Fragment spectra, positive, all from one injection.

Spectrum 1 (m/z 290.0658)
strong (>30%): 254.0448 [C14H8NO4+ loss of 2 H2O]
medium (5-30%): 170.0608 [C11H8NO+] 216.0647 [C12H10NO3+ loss of C2H2O3] 226.0518 229.0441 243.0418 249.1826 255.0474 272.0515
weak (<5%): 171.0593 179.1242 188.0371 198.0517 198.2265 199.0593 200.0708 201.0995 202.0564 203.0047 207.1302 208.0406 214.0505 214.1423 221.1028 224.0298 228.0647 229.0705 230.0434 245.0630 245.1273 254.9019 268.0211 273.0820 290.0646 [precursor]
What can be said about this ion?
Composition C14H12NO6+; not identified further. Another ion of the same compound would help confirm this. tR 3.0 min.

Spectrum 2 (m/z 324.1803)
strong (>30%): 183.1172 [C14H15+] 187.1126 189.0906 [C12H13O2+] 201.1282 [C14H17O+] 211.1133 229.1227 [C15H17O2+ loss of C2H9NO3] 247.1361
medium (5-30%): 168.0899 168.1598 169.1006 [C13H13+] 171.0796 [C12H11O+] 171.1136 173.0620 173.1309 178.0770 184.1216 185.0991 186.1037 187.0753 188.0735 193.1019 [C15H13+] 195.0339 196.0850 197.0910 199.0710 201.0934 202.1316 205.1212 [C13H17O2+] 214.0957 219.1369 [C14H19O2+] 230.1298 [C15H18O2+•] 248.1407 259.0979 277.1047 303.0905 321.1080
What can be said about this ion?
Ion C17H26NO5+, likely [M+NH4]+ of C17H22O5; structure open. Class: Prenol lipids. tR 4.8 min.

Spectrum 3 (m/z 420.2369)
strong (>30%): 209.1174 [C12H17O3+]
medium (5-30%): 178.0977 181.0866 [C10H13O3+] 194.0942 [C11H14O3+•] 210.1200
weak (<5%): 177.0911 [C11H13O2+] 179.0701 [C10H11O3+] 179.1028 182.0894 195.0974 211.1218
Identity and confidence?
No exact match. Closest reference: 3-[3-methoxy-4-[1-(3,4,5-trimethoxyphenyl)propan-2-yloxy]phenyl]prop-2-en-1-ol, COc1cc(C=CCO)ccc1OC(C)Cc1cc(OC)c(OC)c(OC)c1 ([M+NH4]+ 406.2224), shifted by +14.0157 (+CH2). Likely C23H30O6, observed as [M+NH4]+. Suggests one more CH2 (methylated form or homolog). The scaffold is a hypothesis. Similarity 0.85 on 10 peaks. tR 6.7 min.

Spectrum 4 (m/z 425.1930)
strong (>30%): 216.0762 [C11H13NaO3+•]
medium (5-30%): 176.0446 201.0535 [C12H9O3+] 203.0699 [C12H11O3+] 217.0800 425.1917 [precursor]
weak (<5%): 178.0911 179.0720 179.0996 180.0725 189.1349 204.0795 209.1200 210.1208 211.1224 213.0893 214.0938 219.0862 229.0913 231.0990 232.1055 234.0820 234.1040 250.1163 276.1566 285.0992 289.1961 304.0399 348.2308 394.1688 403.2719
Which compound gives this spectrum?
Ion C23H30NaO6+, likely [M+Na]+ of C23H30O6; structure open. Class: Benzene and substituted derivatives. tR 6.7 min.
Possible structures for C23H30O6 [M+Na]+ (probability): C=CCc1cc(OC)c(OC(C)Cc2cc(OC)c(OC)c(OC)c2)c(OC)c1: 48% | C=CCc1cc(OC)c(OC(C)C(OCC)c2ccc(O)c(OC)c2)c(OC)c1: 9% | something else: 43%

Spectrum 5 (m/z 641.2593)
strong (>30%): 563.2302 [C33H31N4O5+ loss of C2H6O3] 564.2268 [C34H32N2O6+•] 623.2477 [C35H35N4O7+ loss of H2O] 624.2491
medium (5-30%): 189.1390 [C12H17N2+] 265.2533 286.3203 314.0934 385.1854 394.1899 [C26H24N3O+] 463.3290 494.5575 516.2109 [C29H30N3O6+] 518.2226 523.2469 527.2751 533.2178 540.2292 553.2350 [C33H33N2O6+ loss of C2H4N2O2] 565.2386 567.1876 [C31H27N4O7+ loss of C4H10O] 578.2023 579.2341 [C34H33N3O6+•] 580.2238 581.2493 [C34H35N3O6+•] 582.1939 591.2239 [C34H31N4O6+ loss of CH6O2] 593.2285 594.2459 595.2496 603.2226 621.2344 623.3311 639.2361 639.2643 639.3990
Which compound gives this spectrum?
Composition C35H37N4O8+; not identified further. tR 7.1 min.

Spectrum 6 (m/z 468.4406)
strong (>30%): 368.3514 [C23H46NO2+]
medium (5-30%): 181.1357 229.1671 233.1208 287.0085 311.2958 325.2363 327.2183 328.3178 331.3371 344.1480 364.9862 365.0803 367.3012 369.3570 370.3662 [C23H48NO2+ loss of C6H10O] 371.3596 387.2228 413.3852 427.2816 450.3505 450.4139 453.3313 466.0341 468.4431 [precursor]
weak (<5%): 214.1609 266.2282 297.9937 312.2922 354.9319 381.2664 393.3104 418.8911 449.3031
What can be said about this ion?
Composition C29H58NO3+; not identified further. tR 8.2 min.

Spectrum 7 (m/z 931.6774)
strong (>30%): 477.3332 [C30H46NaO3+]
medium (5-30%): 410.3464 437.3424 [C30H45O2+] 438.3449 451.3565 [C31H47O2+] 455.3520 [C30H47O3+] 456.3553 457.3622 478.3379 495.3416 [C30H48NaO4+]
weak (<5%): 191.1832 197.1359 213.0609 233.1289 249.1907 265.0797 392.3294 398.2722 407.1994 409.3506 421.2670 433.3371 439.3451 452.3551 463.2361 473.2703 478.6554 497.3692 529.3336 556.2684 574.4590 589.4002 642.2787 762.4767 786.2939 879.5493
Annotation?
Composition C60H92NaO6+; not identified further. Another ion of the same compound would help confirm this. tR 8.3 min.

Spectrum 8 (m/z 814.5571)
strong (>30%): 184.0735 [C5H15NO4P+]
medium (5-30%): 185.0745 726.4650 727.4706 780.5546
weak (<5%): 197.0746 284.0377 284.9612 301.1215 306.1885 347.2201 423.2469 429.3720 457.3291 470.3661 475.0661 478.7751 482.3940 486.2474 499.3044 506.1867 552.3232 589.2425 597.4913 606.2330 611.1419 622.2816 630.4017 643.4355 651.4472 685.4925 715.4369 717.4576 726.5162 756.4818 812.5375
What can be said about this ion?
Composition C44H81NO10P+; not identified further. Class: Glycerophospholipids. tR 8.7 min.

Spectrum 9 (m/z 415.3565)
strong (>30%): 397.3459 [C28H45O+ loss of H2O] 415.3561 [precursor]
medium (5-30%): 187.1433 189.1256 198.1418 201.1208 215.1392 217.1541 229.1602 229.1987 233.2262 [C17H29+] 253.1961 257.1913 271.2030 289.2603 353.3616 355.2949 379.3355 [C28H43+ loss of 2 H2O] 380.3378 398.3531 [C28H46O+•]
weak (<5%): 175.1560 176.1123 178.0759 189.1639 [C14H21+] 197.1411 203.1751 213.1644 [C16H21+] 225.1639 [C17H21+] 227.1776 230.1782 243.1758 311.2743 [C23H35+] 313.0747 315.2704 319.2479 341.2879
What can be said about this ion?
Composition C28H47O2+; not identified further. tR 9.2 min.

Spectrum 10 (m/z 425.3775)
strong (>30%): 189.1631 [C14H21+] 191.1812 203.1804 205.1957 [C15H25+] 215.1783 [C16H23+] 217.1943 [C16H25+] 229.1939 [C17H25+] 231.2113 [C17H27+] 243.2089 245.2253 [C18H29+] 271.2419 [C20H31+] 285.2605 407.3666 [C30H47+ loss of H2O] 425.3715
medium (5-30%): 175.1463 177.1594 187.1511 201.1620 202.1693 204.1786 206.1969 207.1760 213.1747 232.2127 244.2192 [C18H28+•] 246.2285 247.2053 [C17H27O+] 257.2361 272.2518 273.2529 311.2729 [C23H35+] 337.2983 351.3162 352.3134 [C26H40+•] 365.3243 408.3780
Which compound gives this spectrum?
Composition C30H49O+; not identified further. tR 10.0 min.

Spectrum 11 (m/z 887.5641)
strong (>30%): 593.2731 [C35H37N4O5+] 887.5678 [precursor]
medium (5-30%): 533.2493 [C30H35N3O6+•] 534.2631 [C35H36NO4+] 535.2605 [C34H35N2O4+] 591.3698 592.2676 [C37H38NO6+] 594.2780 869.5613 870.5697 871.5714 883.5626 884.5377
weak (<5%): 209.0066 209.1203 336.2615 471.3095 536.2619 566.2805 579.5236 592.5611 606.2931 712.9536 782.5561 809.5266 [C54H69N2O4+ loss of CH6N2O2] 812.5574 836.5156 837.5386 838.6452 840.5333 [C54H70N3O5+ loss of CH5NO] 856.5334 870.8927 885.5197 885.5754 885.6624 885.7398
What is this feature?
Ion C55H75N4O6+, likely [M+H]+ of C55H74N4O6; structure open. Class: Tetrapyrroles and derivatives. tR 11.2 min.

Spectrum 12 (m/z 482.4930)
strong (>30%): 465.4665 [C31H61O2+ loss of NH3] 466.4673
medium (5-30%): 295.2965 359.3673 429.4429
weak (<5%): 177.1617 187.1497 191.1769 193.1877 205.1974 207.2130 219.2122 239.2437 240.2318 251.2339 252.0577 255.2284 261.2294 263.2753 279.2664 281.2809 292.3039 294.2919 299.0623 310.3303 318.3237 345.3494 348.7990 351.3668 362.1395 372.3742 430.4478 465.5410 466.7845 467.4685 480.4843
Best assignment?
Ion C31H64NO2+, likely [M+NH4]+ of C31H60O2; structure open. tR 11.2 min.

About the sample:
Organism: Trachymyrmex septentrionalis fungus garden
Mass spectrometer: maXis
This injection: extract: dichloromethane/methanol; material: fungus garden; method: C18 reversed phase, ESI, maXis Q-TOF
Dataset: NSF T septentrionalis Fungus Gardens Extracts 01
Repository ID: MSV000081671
